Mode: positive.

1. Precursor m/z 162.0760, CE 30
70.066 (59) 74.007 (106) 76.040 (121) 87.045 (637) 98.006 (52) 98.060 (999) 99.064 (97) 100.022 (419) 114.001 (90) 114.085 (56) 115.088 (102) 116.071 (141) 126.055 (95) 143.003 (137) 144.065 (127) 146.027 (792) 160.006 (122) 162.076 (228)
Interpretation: Likely formula C6H11NO4 ([M+H]+, ion C6H12NO4+). Estimated probability 0.98. Elutes at 8.9 min.
Fragment ions: 162.076 = C6H12NO4+ precursor; 144.065 = C6H10NO3+ (H2O lost); 126.055 = C6H8NO2+ (2 H2O lost); 116.071 = C5H10NO2+ (CH2O2 lost); 98.060 = C5H8NO+ (CH2O2 + H2O lost); 87.045 = C4H7O2+ (C2H5NO2 lost); 76.040 = C2H6NO2+ (C4H6O2 lost); 70.066 = C4H8N+ (C2H4O4 lost)
Chance of each structure for C6H11NO4 [M+H]+: 4-(carboxymethylamino)butanoic acid, O=C(O)CCCNCC(=O)O 10%; none of these 90%

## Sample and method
Organism: Mus musculus gut microbiota
MS platform: Thermo Q Exactive Orbitrap
This injection: dose: 4 g/L; material: culture medium of fecal microbiota; treatment: 13C-inulin; time: 24 h; method: HILIC positive mode; chromatography: HILIC; SeQuant ZIC-HILIC (150 x 2.1mm, 5um)
Title: Analysis of metabolites in gut microbioal culture media and microbial cells
Accession: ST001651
